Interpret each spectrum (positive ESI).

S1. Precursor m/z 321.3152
321.3156:100[C22H41O+ (precursor)] 97.1013:63[C7H13+] 69.0703:61[C5H9+] 83.0858:58[C6H11+] 81.0701:58[C6H9+] 95.0857:57[C7H11+] 184.8895:53 109.1014:45[C8H13+] 303.3050:33[C22H39+ (H2O lost)] 111.1168:31[C8H15+]
Ion formula C22H41O+; adduct and structure open. Class: Fatty Acyls. tR 8.9 min.

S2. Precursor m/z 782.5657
184.0737:100 146.9822:46[C2H5NaO4P+] 86.0967:36[C5H12N+] 71.0857:4[C5H11+] 723.4969:4[C39H73NaO8P+ (C3H9N lost)] 529.7073:4 558.0367:4 57.0704:4 124.9998:3 317.9212:3
Ion formula C42H82NNaO8P+; adduct and structure open. Class: Glycerophospholipids. tR 8.9 min.

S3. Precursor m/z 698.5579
264.2689:100[C18H34N+] 252.2689:11[C17H34N+] 518.4932:11[C34H64NO2+] 265.2714:8 155.9266:6 121.9113:6 164.0004:6 136.8452:5 526.6234:5 201.1797:5
[M+H]+ of HexCer 18:1;O2/16:1, C40H75NO8 (rule-based lipid annotation). tR 9.4 min.

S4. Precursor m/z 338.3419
338.3421:100[C22H44NO+ (precursor)] 83.0858:62[C6H11+] 97.1013:53[C7H13+] 69.0703:52[C5H9+] 81.0702:49[C6H9+] 57.0705:44[C4H9+] 95.0856:31[C7H11+] 71.0860:30[C5H11+] 303.3040:28[C22H39+ (H2O + NH3 lost)] 321.3171:26[C22H41O+ (NH3 lost)]
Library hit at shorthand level: FA 22:1 amide | C22H43NO | [M+H]+. Compound class: fatty acid amide. tR 8.6 min.

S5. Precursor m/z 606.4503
184.0734:100[C5H15NO4P+] 104.1073:85[C5H14NO+] 86.0965:22[C5H12N+] 603.2985:8 125.0003:8[C2H6O4P+] 606.4547:7[C32H65NO7P+ (precursor)] 58.0319:5
Lipid: LPC 24:1 (C32H64NO7P, [M+H]+). tR 8.3 min.

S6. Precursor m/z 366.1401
186.0767:100[C8H12NO4+] 144.0657:92[C6H10NO3+] 138.0554:91[C7H8NO2+] 126.0550:63[C6H8NO2+] 204.0862:56[C8H14NO5+] 60.0451:22[C2H6NO+] 97.0287:15[C5H5O2+] 98.0603:13[C5H8NO+] 61.0288:10[C2H5O2+] 85.0289:9[C4H5O2+]
Ion formula C14H24NO10+; adduct and structure open. Class: Organooxygen compounds. tR 8.4 min.

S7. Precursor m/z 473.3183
361.1935:100[C21H30O3P+] 305.1300:47[C17H22O3P+] 417.2563:35[C25H38O3P+ (C4H8 lost)] 249.0678:26[C13H14O3P+] 57.0704:8[C4H9+] 362.1975:7 473.3190:5[C29H46O3P+ (precursor)] 306.1329:4 64.9778:4 418.2602:4
Likely formula C29H45O3P ([M+H]+, ion C29H46O3P+). Class: Benzene and substituted derivatives. tR 8.9 min.
Candidates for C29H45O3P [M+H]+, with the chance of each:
CC(C)(C)c1ccc(OP(C)(=O)Oc2ccc(C(C)(C)C)cc2C(C)(C)C)c(C(C)(C)C)c1: 0.25
bis(2,4-ditert-butylphenyl) methyl phosphite, COP(Oc1ccc(C(C)(C)C)cc1C(C)(C)C)Oc1ccc(C(C)(C)C)cc1C(C)(C)C: 0.14
Cc1cc(C(C)(C)C)c(OP(O)Oc2ccc(C(C)(C)C)cc2C(C)(C)C)c(C(C)(C)C)c1: 0.11
none of these: 0.50

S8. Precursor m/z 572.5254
282.2793:100[C18H36NO+] 60.0450:94[C2H6NO+] 554.5145:58[C34H68NO4+ (H2O lost)] 264.2689:51[C18H34N+] 300.2901:31[C18H38NO2+] 265.2506:15 536.5044:15[C34H66NO3+ (2 H2O lost)] 555.5197:13 252.2688:12[C17H34N+] 86.0603:11[C4H8NO+]
Likely formula C34H69NO5 ([M+H]+, ion C34H70NO5+). Class: Sphingolipids. tR 9.1 min.

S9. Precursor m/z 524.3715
184.0736:100[C5H15NO4P+] 104.1071:62[C5H14NO+] 86.0966:16[C5H12N+] 524.3719:11[C26H55NO7P+ (precursor)] 125.0001:6[C2H6O4P+] 60.0813:6[C3H10N+] 506.3621:5[C26H53NO6P+ (H2O lost)] 62.0605:2 185.0780:2
LPC 18:0, C26H54NO7P, [M+H]+; lysophosphatidylcholine by its class-specific fragments. tR 8.3 min.

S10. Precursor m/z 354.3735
354.3735:100[C23H48NO+ (precursor)] 284.2947:16[C18H38NO+ (C5H10 lost)] 57.0704:3[C4H9+] 330.0121:3 82.9453:3 279.1289:3 154.1430:3 106.0331:2
Ion formula C23H48NO+; adduct and structure open. tR 9.2 min.
Candidates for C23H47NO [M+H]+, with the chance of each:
N-pentan-3-yloctadecanamide, CCCCCCCCCCCCCCCCCC(=O)NC(CC)CC: 0.10
16-methyl-N-pentan-3-ylheptadecanamide, CCC(CC)NC(=O)CCCCCCCCCCCCCCC(C)C: 0.07
N-(3-methylbutyl)octadecanamide, CCCCCCCCCCCCCCCCCC(=O)NCCC(C)C: 0.06
N-(3-methylbutan-2-yl)octadecanamide, CCCCCCCCCCCCCCCCCC(=O)NC(C)C(C)C: 0.05
none of these: 0.72

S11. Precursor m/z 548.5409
264.2689:100[C18H34N+] 282.2799:12[C18H36NO+] 252.2691:11[C17H34N+] 265.2730:10 530.3887:2 460.0661:2 334.1686:2 278.2624:2 123.8381:2 97.9299:2
Lipid: Cer 18:1;O2/18:0 (C36H71NO3, [M+H-H2O]+). Double-bond positions are not determined. tR 10.8 min.

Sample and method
Organism or sample type: Mus musculus
Instrument: Q Exactive
Method: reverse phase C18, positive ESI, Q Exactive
Extract: methanol-water (1:1)
Project: ABX 3D Mouse Plates 1-16
